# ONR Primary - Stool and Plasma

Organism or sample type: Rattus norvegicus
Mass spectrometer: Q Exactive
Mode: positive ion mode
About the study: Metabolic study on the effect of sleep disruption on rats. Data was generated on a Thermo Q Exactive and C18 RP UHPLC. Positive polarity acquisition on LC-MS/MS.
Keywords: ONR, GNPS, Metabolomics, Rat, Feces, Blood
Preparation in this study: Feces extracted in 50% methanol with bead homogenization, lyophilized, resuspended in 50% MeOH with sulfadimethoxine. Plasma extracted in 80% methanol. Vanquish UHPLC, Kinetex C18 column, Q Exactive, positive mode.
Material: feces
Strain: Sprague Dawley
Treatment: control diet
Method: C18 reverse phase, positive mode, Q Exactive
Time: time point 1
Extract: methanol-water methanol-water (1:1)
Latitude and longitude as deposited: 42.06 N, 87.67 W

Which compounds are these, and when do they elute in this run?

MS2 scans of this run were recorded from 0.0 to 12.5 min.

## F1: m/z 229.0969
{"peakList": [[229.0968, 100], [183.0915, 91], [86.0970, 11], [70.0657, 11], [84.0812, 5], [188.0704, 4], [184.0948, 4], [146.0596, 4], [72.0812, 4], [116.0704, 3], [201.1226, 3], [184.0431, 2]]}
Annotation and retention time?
Tentative composition C13H13N2O2+. Estimated probability 0.76. It comes off at 2.2 min.
Peak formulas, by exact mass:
70.0657 C4H8N+
183.0915 C12H11N2+ loss of CH2O2
188.0704 C11H10NO2+ loss of C2H3N
229.0968 C13H13N2O2+ precursor
Candidates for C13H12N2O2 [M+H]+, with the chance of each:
0.32 CC1=NC(C(=O)O)Cc2c1[nH]c1ccccc21
0.68 other

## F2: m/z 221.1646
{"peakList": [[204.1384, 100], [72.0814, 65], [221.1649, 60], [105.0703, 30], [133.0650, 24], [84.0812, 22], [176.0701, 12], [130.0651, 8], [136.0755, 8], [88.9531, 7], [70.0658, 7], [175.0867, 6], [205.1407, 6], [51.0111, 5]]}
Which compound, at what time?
C13H21N2O+; most likely C13H20N2O as [M+H]+. No structure assigned. Estimated probability 0.98. It comes off at 1.9 min.
Peak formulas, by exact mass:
70.0658 C4H8N+
72.0814 C4H10N+
84.0812 C5H10N+
105.0703 C8H9+
133.0650 C9H9O+ loss of C4H12N2
136.0755 C8H10NO+ loss of C5H11N
204.1384 C13H18NO+ loss of NH3
221.1649 C13H21N2O+ precursor

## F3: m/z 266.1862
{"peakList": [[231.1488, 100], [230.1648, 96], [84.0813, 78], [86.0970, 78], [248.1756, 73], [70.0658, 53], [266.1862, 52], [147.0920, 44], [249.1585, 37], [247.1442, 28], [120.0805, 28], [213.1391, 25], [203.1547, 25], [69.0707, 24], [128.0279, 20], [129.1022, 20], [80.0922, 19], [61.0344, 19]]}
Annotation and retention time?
Ion C14H24N3O2+; neutral C14H23N3O2, RDBE 5; structure open. It comes off at 1.2 min.
Peak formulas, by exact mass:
69.0707 C5H9+
70.0658 C4H8N+
84.0813 C5H10N+
86.0970 C5H12N+
120.0805 C8H10N+
129.1022 C6H13N2O+
147.0920 C9H11N2+
203.1547 C13H19N2+ loss of CH5NO2
213.1391 C14H17N2+ loss of 2 H2O + NH3
230.1648 C14H20N3+ loss of 2 H2O
231.1488 C14H19N2O+ loss of H2O + NH3
248.1756 C14H22N3O+ loss of H2O
266.1862 C14H24N3O2+ precursor

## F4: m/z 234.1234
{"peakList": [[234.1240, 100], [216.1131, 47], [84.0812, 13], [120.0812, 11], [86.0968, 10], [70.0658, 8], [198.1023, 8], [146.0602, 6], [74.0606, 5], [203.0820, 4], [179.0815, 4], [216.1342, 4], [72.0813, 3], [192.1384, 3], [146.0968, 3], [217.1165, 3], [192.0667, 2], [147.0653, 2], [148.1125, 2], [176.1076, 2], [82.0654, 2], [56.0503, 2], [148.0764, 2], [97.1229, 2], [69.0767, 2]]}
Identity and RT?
Tentative composition C12H16N3O2+. Estimated probability 0.82. It comes off at 2.2 min.
Peak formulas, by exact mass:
56.0503 C3H6N+
70.0658 C4H8N+
72.0813 C4H10N+
74.0606 C3H8NO+
82.0654 C5H8N+
84.0812 C5H10N+
86.0968 C5H12N+
120.0812 C8H10N+
146.0602 C9H8NO+ loss of C3H8N2O
146.0968 C10H12N+ loss of C2H4N2O2
148.0764 C9H10NO+ loss of C3H6N2O
148.1125 C10H14N+ loss of C2H2N2O2
176.1076 C11H14NO+ loss of CH2N2O
179.0815 C9H11N2O2+ loss of C3H5N
198.1023 C12H12N3+ loss of 2 H2O
203.0820 C11H11N2O2+ loss of CH5N
216.1131 C12H14N3O+ loss of H2O
234.1240 C12H16N3O2+ precursor

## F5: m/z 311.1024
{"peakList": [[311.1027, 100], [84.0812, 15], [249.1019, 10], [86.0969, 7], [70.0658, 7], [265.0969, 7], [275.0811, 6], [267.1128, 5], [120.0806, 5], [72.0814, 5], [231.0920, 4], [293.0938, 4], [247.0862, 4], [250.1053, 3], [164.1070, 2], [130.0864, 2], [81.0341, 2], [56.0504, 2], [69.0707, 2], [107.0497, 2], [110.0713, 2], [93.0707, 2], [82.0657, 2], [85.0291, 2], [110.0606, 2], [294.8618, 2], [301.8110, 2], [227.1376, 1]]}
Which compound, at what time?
Formula only (level 4): C17H14N2O4, [M+H]+. It comes off at 2.8 min.
Peak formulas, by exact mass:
56.0504 C3H6N+
69.0707 C5H9+
70.0658 C4H8N+
81.0341 C5H5O+
82.0657 C5H8N+
85.0291 C4H5O2+
93.0707 C7H9+
107.0497 C7H7O+
110.0606 C6H8NO+
120.0806 C8H10N+
231.0920 C16H11N2+ loss of CH4O4
247.0862 C16H11N2O+ loss of CH2O2 + H2O
249.1019 C16H13N2O+ loss of CH2O3
265.0969 C16H13N2O2+ loss of CH2O2
267.1128 C16H15N2O2+ loss of CO2
275.0811 C17H11N2O2+ loss of 2 H2O
311.1027 C17H15N2O4+ precursor

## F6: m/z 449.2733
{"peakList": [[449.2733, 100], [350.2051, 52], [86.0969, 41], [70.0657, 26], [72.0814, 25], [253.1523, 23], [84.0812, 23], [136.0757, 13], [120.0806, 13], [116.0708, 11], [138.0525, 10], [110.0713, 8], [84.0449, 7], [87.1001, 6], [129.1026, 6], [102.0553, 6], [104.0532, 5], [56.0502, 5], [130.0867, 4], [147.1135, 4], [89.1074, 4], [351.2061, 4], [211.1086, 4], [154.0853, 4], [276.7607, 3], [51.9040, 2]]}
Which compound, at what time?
C21H38N4NaO5+; most likely C21H38N4O5 as [M+Na]+. No structure assigned. Class: Polypeptides. Estimated probability 0.93. It comes off at 2.8 min.
Peak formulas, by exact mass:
56.0502 C3H6N+
70.0657 C4H8N+
72.0814 C4H10N+
84.0449 C4H6NO+
84.0812 C5H10N+
86.0969 C5H12N+
89.1074 C4H13N2+
102.0553 C4H8NO2+
110.0713 C5H8N3+
116.0708 C5H10NO2+
120.0806 C8H10N+
129.1026 C6H13N2O+
130.0867 C6H12NO2+
136.0757 C8H10NO+
138.0525 C5H9NNaO2+
147.1135 C6H15N2O2+
253.1523 C11H22N2NaO3+
350.2051 C16H29N3NaO4+ loss of C5H9NO
449.2733 C21H38N4NaO5+ precursor

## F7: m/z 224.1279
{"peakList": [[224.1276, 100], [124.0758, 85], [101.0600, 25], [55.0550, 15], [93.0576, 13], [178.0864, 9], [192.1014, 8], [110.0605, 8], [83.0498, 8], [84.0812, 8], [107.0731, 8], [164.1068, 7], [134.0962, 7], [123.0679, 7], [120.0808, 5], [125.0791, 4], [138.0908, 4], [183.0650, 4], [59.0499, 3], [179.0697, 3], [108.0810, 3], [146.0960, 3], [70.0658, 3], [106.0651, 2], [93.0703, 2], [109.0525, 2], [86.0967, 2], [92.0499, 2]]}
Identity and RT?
Composition C12H18NO3+; not identified further. Estimated probability 1.00. It comes off at 2.9 min.
Peak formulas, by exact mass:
55.0550 C4H7+
83.0498 C5H7O+
84.0812 C5H10N+
93.0576 C6H7N+•
101.0600 C5H9O2+
110.0605 C6H8NO+
120.0808 C8H10N+
124.0758 C7H10NO+
134.0962 C9H12N+ loss of C3H6O3
138.0908 C8H12NO+ loss of C4H6O2
164.1068 C10H14NO+ loss of C2H4O2
178.0864 C10H12NO2+ loss of C2H6O
192.1014 C11H14NO2+ loss of CH4O
224.1276 C12H18NO3+ precursor

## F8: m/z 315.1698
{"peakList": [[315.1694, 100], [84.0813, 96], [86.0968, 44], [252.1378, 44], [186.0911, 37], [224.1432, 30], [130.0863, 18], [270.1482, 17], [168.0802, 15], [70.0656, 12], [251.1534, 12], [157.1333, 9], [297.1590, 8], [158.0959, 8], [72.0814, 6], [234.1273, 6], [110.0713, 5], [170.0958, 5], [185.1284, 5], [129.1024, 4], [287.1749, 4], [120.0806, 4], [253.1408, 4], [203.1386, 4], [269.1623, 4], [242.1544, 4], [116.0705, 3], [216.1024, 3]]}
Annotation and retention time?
Composition C18H23N2O3+; not identified further. Estimated probability 0.91. It comes off at 2.7 min.
Peak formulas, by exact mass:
70.0656 C4H8N+
72.0814 C4H10N+
84.0813 C5H10N+
86.0968 C5H12N+
120.0806 C8H10N+
129.1024 C6H13N2O+
130.0863 C6H12NO2+
157.1333 C8H17N2O+
158.0959 C11H12N+
168.0802 C12H10N+
170.0958 C12H12N+
185.1284 C9H17N2O2+
186.0911 C12H12NO+
224.1432 C16H18N+ loss of C2H5NO3
234.1273 C17H16N+ loss of CH7NO3
252.1378 C17H18NO+ loss of CH5NO2
270.1482 C17H20NO2+ loss of CH3NO
287.1749 C17H23N2O2+ loss of CO
297.1590 C18H21N2O2+ loss of H2O
315.1694 C18H23N2O3+ precursor

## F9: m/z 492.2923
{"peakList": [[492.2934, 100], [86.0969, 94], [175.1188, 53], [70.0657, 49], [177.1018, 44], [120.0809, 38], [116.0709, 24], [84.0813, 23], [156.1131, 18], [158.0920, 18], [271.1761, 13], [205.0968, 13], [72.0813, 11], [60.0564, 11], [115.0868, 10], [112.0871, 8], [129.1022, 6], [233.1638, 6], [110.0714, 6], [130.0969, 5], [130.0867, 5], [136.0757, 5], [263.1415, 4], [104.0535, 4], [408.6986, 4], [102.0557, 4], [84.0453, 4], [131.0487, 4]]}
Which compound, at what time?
C23H38N7O5+; most likely C23H37N7O5 as [M+H]+. No structure assigned. Class: Polypeptides. Estimated probability 0.99. It comes off at 2.4 min.
Peak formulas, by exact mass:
70.0657 C4H8N+
72.0813 C4H10N+
84.0453 C4H6NO+
84.0813 C5H10N+
86.0969 C5H12N+
102.0557 C4H8NO2+
110.0714 C5H8N3+
112.0871 C5H10N3+
115.0868 C5H11N2O+
116.0709 C5H10NO2+
120.0809 C8H10N+
129.1022 C6H13N2O+
130.0867 C6H12NO2+
130.0969 C5H12N3O+
131.0487 C9H7O+
136.0757 C8H10NO+
156.1131 C7H14N3O+
158.0920 C6H12N3O2+
175.1188 C6H15N4O2+
177.1018 C10H13N2O+
205.0968 C11H13N2O2+
271.1761 C12H23N4O3+
492.2934 C23H38N7O5+ precursor
Candidates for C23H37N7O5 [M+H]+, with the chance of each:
0.22 CC(C)CC(NC(=O)C(Cc1ccccc1)NC(=O)CN)C(=O)NC(CCCN=C(N)N)C(=O)O
0.78 other

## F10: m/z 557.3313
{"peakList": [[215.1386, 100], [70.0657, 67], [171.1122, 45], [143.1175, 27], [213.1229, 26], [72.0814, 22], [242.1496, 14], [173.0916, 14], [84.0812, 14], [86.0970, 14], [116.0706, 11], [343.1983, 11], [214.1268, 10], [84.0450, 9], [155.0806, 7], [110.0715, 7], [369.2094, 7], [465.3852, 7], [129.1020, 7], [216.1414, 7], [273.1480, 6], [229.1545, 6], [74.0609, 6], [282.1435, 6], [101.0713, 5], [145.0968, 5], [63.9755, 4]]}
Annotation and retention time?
C25H45N6O8+; most likely C25H44N6O8 as [M+H]+. No structure assigned. Estimated probability 0.96. It comes off at 2.3 min.
Peak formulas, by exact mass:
70.0657 C4H8N+
72.0814 C4H10N+
74.0609 C3H8NO+
84.0450 C4H6NO+
84.0812 C5H10N+
86.0970 C5H12N+
101.0713 C4H9N2O+
110.0715 C5H8N3+
116.0706 C5H10NO2+
129.1020 C6H13N2O+
143.1175 C7H15N2O+
145.0968 C6H13N2O2+
171.1122 C8H15N2O2+
173.0916 C7H13N2O3+
213.1229 C10H17N2O3+
215.1386 C10H19N2O3+
229.1545 C11H21N2O3+
242.1496 C11H20N3O3+
273.1480 C17H21O3+
343.1983 C15H27N4O5+
369.2094 C12H29N6O7+

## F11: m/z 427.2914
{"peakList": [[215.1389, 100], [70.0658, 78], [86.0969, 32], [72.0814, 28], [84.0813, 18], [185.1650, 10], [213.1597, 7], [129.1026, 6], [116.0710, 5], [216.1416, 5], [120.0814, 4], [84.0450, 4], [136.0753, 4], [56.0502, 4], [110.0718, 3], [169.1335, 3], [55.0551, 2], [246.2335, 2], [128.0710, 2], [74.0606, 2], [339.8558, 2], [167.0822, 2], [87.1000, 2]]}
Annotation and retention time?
C21H39N4O5+; most likely C21H38N4O5 as [M+H]+. No structure assigned. Class: Polypeptides. Estimated probability 0.97. It comes off at 2.8 min.
Peak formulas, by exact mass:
70.0658 C4H8N+
72.0814 C4H10N+
84.0450 C4H6NO+
84.0813 C5H10N+
86.0969 C5H12N+
116.0710 C5H10NO2+
120.0814 C8H10N+
129.1026 C6H13N2O+
136.0753 C8H10NO+
185.1650 C10H21N2O+
213.1597 C11H21N2O2+
215.1389 C10H19N2O3+
Candidates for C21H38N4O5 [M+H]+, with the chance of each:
0.15 CC(C)CC(NC(=O)C(N)C(C)C)C(=O)N1CCCC1C(=O)NC(C(=O)O)C(C)C
0.07 CCC(C)C(NC(=O)C(N)C(C)C)C(=O)N1CCCC1C(=O)NC(C(=O)O)C(C)C (in silico)
0.78 other

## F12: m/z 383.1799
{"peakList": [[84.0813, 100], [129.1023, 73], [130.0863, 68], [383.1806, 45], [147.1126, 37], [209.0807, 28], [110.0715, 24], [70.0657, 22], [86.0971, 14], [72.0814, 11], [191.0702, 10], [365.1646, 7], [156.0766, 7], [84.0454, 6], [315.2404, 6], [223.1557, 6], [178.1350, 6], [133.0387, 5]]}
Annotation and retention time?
Tentative composition C18H27N2O7+. Estimated probability 0.50. It comes off at 1.9 min.
Peak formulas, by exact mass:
70.0657 C4H8N+
72.0814 C4H10N+
84.0454 C4H6NO+
84.0813 C5H10N+
86.0971 C5H12N+
129.1023 C6H13N2O+
130.0863 C6H12NO2+
147.1126 C6H15N2O2+
191.0702 C11H11O3+
209.0807 C11H13O4+
383.1806 C18H27N2O7+ precursor

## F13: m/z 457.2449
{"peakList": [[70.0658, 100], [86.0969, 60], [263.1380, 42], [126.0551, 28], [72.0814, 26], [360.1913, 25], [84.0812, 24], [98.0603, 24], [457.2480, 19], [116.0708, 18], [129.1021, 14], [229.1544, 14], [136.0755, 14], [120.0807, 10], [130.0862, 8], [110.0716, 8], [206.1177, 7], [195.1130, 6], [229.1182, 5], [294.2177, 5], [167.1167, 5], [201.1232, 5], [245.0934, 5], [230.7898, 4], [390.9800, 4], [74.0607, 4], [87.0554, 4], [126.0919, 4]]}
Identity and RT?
C24H33N4O5+; most likely C24H32N4O5 as [M+H]+. No structure assigned. Class: Polypeptides. Estimated probability 0.98. It comes off at 2.7 min.
Peak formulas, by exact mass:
70.0658 C4H8N+
72.0814 C4H10N+
84.0812 C5H10N+
86.0969 C5H12N+
98.0603 C5H8NO+
110.0716 C5H8N3+
116.0708 C5H10NO2+
120.0807 C8H10N+
126.0551 C6H8NO2+
129.1021 C6H13N2O+
130.0862 C6H12NO2+
136.0755 C8H10NO+
195.1130 C10H15N2O2+
201.1232 C9H17N2O3+
206.1177 C12H16NO2+
229.1182 C10H17N2O4+
229.1544 C11H21N2O3+
294.2177 C16H28N3O2+
360.1913 C19H26N3O4+ loss of C5H7NO
457.2480 C24H33N4O5+ precursor
Candidates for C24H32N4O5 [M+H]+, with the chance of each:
0.22 O=C(O)C(Cc1ccccc1)NC(=O)C1CCCN1C(=O)C1CCCN1C(=O)C1CCCN1 (in silico)
0.78 other

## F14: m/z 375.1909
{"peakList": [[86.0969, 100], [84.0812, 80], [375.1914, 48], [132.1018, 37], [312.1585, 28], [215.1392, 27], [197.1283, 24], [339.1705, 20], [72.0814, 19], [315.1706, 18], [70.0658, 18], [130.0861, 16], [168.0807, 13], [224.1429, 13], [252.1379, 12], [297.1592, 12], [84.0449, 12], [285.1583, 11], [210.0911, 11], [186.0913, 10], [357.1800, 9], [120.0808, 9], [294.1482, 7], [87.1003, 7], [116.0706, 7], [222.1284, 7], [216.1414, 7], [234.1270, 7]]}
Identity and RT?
C20H27N2O5+; most likely C20H26N2O5 as [M+H]+. No structure assigned. Estimated probability 0.85. It comes off at 2.7 min.
Peak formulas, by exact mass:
70.0658 C4H8N+
72.0814 C4H10N+
84.0449 C4H6NO+
84.0812 C5H10N+
86.0969 C5H12N+
116.0706 C5H10NO2+
120.0808 C8H10N+
130.0861 C6H12NO2+
132.1018 C6H14NO2+
168.0807 C12H10N+
186.0913 C12H12NO+
197.1283 C10H17N2O2+
210.0911 C14H12NO+
215.1392 C10H19N2O3+
222.1284 C16H16N+
224.1429 C16H18N+
234.1270 C17H16N+
252.1379 C17H18NO+
285.1583 C14H23NO5+•
294.1482 C19H20NO2+ loss of CH7NO3
297.1592 C18H21N2O2+ loss of C2H6O3
312.1585 C19H22NO3+ loss of CH5NO2
315.1706 C18H23N2O3+ loss of C2H4O2
339.1705 C20H23N2O3+ loss of 2 H2O
357.1800 C20H25N2O4+ loss of H2O
375.1914 C20H27N2O5+ precursor

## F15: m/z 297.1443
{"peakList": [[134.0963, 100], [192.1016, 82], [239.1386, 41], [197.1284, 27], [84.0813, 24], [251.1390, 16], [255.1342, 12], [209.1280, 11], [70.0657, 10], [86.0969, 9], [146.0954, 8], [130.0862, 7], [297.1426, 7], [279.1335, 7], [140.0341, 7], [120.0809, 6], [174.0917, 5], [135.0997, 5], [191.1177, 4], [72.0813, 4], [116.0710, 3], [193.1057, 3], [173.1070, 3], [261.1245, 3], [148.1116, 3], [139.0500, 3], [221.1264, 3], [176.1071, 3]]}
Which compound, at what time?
C14H21N2O5+; most likely C14H20N2O5 as [M+H]+. No structure assigned. Class: Carboxylic acids and derivatives. Estimated probability 0.97. It comes off at 2.7 min.
Peak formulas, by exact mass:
70.0657 C4H8N+
72.0813 C4H10N+
84.0813 C5H10N+
86.0969 C5H12N+
120.0809 C8H10N+
130.0862 C6H12NO2+
134.0963 C9H12N+
140.0341 C6H6NO3+
174.0917 C11H12NO+
191.1177 C11H15N2O+
192.1016 C11H14NO2+
197.1284 C10H17N2O2+
209.1280 C11H17N2O2+ loss of C3H4O3
239.1386 C12H19N2O3+ loss of C2H2O2
251.1390 C13H19N2O3+ loss of CH2O2
255.1342 C12H19N2O4+ loss of C2H2O
279.1335 C14H19N2O4+ loss of H2O
297.1426 C14H21N2O5+ precursor
Candidates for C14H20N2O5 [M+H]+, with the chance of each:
0.11 CC(=O)NC(CCCCn1cccc1C(=O)CO)C(=O)O (in silico)
0.03 CC(=O)NC(CCCCn1c(C=O)ccc1CO)C(=O)O (in silico)
0.86 other

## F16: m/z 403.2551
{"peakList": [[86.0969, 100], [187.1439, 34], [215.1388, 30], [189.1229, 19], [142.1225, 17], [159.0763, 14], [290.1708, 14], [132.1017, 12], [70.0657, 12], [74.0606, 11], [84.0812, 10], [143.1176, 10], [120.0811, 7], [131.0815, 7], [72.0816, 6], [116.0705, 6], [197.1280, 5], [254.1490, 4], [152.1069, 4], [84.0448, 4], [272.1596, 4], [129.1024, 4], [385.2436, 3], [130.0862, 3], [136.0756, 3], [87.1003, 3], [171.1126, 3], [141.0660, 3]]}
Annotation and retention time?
C18H35N4O6+; most likely C18H34N4O6 as [M+H]+. No structure assigned. Class: Polypeptides. Estimated probability 0.98. It comes off at 2.5 min.
Peak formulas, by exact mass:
70.0657 C4H8N+
72.0816 C4H10N+
74.0606 C3H8NO+
84.0812 C5H10N+
86.0969 C5H12N+
116.0705 C5H10NO2+
120.0811 C8H10N+
131.0815 C5H11N2O2+
132.1017 C6H14NO2+
142.1225 C8H16NO+
143.1176 C7H15N2O+
152.1069 C9H14NO+
159.0763 C6H11N2O3+
187.1439 C9H19N2O2+
189.1229 C8H17N2O3+
197.1280 C10H17N2O2+
215.1388 C10H19N2O3+
290.1708 C12H24N3O5+

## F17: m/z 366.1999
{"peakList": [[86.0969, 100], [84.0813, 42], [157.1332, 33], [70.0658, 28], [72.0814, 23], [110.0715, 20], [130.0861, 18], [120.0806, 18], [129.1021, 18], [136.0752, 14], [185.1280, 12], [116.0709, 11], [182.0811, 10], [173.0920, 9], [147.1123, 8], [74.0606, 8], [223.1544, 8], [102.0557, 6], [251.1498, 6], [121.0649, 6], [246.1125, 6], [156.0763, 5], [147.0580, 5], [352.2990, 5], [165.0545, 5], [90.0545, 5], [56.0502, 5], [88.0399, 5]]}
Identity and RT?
C18H28N3O5+; most likely C18H27N3O5 as [M+H]+. No structure assigned. Class: Polypeptides. Estimated probability 0.95. It comes off at 2.1 min.
Peak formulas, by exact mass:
56.0502 C3H6N+
70.0658 C4H8N+
72.0814 C4H10N+
74.0606 C3H8NO+
84.0813 C5H10N+
86.0969 C5H12N+
88.0399 C3H6NO2+
90.0545 C3H8NO2+
102.0557 C4H8NO2+
110.0715 C5H8N3+
116.0709 C5H10NO2+
120.0806 C8H10N+
121.0649 C8H9O+
129.1021 C6H13N2O+
130.0861 C6H12NO2+
136.0752 C8H10NO+
147.1123 C6H15N2O2+
156.0763 C6H10N3O2+
157.1332 C8H17N2O+
165.0545 C9H9O3+
173.0920 C7H13N2O3+
182.0811 C9H12NO3+
185.1280 C9H17N2O2+
223.1544 C10H23O5+
246.1125 C14H16NO3+

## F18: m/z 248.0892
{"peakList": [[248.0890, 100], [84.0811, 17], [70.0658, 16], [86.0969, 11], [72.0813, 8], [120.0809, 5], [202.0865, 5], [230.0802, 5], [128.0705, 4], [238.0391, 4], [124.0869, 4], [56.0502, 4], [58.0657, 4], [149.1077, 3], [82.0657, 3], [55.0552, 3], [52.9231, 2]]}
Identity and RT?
Composition C11H15NNaO4+; not identified further. This ion alone may not settle the call. Estimated probability 0.95. It comes off at 2.6 min.
Peak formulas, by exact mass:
55.0552 C4H7+
56.0502 C3H6N+
58.0657 C3H8N+
70.0658 C4H8N+
72.0813 C4H10N+
82.0657 C5H8N+
84.0811 C5H10N+
86.0969 C5H12N+
120.0809 C8H10N+
128.0705 C6H10NO2+
248.0890 C11H15NNaO4+ precursor

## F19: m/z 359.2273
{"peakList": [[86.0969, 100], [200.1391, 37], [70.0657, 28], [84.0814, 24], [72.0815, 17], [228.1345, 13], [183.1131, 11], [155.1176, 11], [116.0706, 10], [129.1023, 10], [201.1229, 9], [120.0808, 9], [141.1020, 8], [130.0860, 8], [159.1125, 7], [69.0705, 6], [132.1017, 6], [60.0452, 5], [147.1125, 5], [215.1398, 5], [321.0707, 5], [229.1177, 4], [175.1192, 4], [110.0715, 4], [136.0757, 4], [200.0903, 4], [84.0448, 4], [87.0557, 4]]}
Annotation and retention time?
C16H31N4O5+; most likely C16H30N4O5 as [M+H]+. No structure assigned. Estimated probability 0.93. It comes off at 2.6 min.
Peak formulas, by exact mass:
60.0452 C2H6NO+
69.0705 C5H9+
70.0657 C4H8N+
72.0815 C4H10N+
84.0814 C5H10N+
86.0969 C5H12N+
110.0715 C5H8N3+
116.0706 C5H10NO2+
120.0808 C8H10N+
129.1023 C6H13N2O+
130.0860 C6H12NO2+
132.1017 C6H14NO2+
141.1020 C7H13N2O+
147.1125 C6H15N2O2+
155.1176 C8H15N2O+
159.1125 C7H15N2O2+
175.1192 C6H15N4O2+
183.1131 C9H15N2O2+
200.1391 C9H18N3O2+
201.1229 C9H17N2O3+
215.1398 C10H19N2O3+
228.1345 C10H18N3O3+
229.1177 C10H17N2O4+

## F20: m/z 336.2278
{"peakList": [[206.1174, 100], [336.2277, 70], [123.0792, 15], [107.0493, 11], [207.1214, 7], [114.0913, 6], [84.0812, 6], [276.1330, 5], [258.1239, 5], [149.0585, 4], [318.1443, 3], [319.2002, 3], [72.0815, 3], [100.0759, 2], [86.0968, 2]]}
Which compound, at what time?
C18H30N3O3+; most likely C18H29N3O3 as [M+H]+. No structure assigned. Class: Phenols. Estimated probability 0.96. It comes off at 1.2 min.
Peak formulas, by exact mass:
84.0812 C5H10N+
107.0493 C7H7O+
114.0913 C6H12NO+
123.0792 C6H9N3+•
206.1174 C12H16NO2+
336.2277 C18H30N3O3+ precursor
Candidates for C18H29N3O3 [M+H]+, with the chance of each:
0.22 CC(=O)NCCCCNCCCNC(=O)CCc1ccc(O)cc1 (in silico)
0.78 other

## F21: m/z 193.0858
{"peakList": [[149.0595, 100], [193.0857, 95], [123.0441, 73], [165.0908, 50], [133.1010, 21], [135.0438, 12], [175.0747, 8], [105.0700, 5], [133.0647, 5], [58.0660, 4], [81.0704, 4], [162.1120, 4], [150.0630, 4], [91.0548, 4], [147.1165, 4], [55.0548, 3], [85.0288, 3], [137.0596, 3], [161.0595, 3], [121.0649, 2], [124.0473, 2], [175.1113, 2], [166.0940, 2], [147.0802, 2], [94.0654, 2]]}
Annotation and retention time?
Composition C11H13O3+; not identified further. Estimated probability 1.00. It comes off at 2.8 min.
Peak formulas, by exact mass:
105.0700 C8H9+ loss of C3H4O3
123.0441 C7H7O2+ loss of C4H6O
133.0647 C9H9O+ loss of C2H4O2
135.0438 C8H7O2+ loss of C3H6O
149.0595 C9H9O2+ loss of C2H4O
165.0908 C10H13O2+ loss of CO
175.0747 C11H11O2+ loss of H2O
193.0857 C11H13O3+ precursor
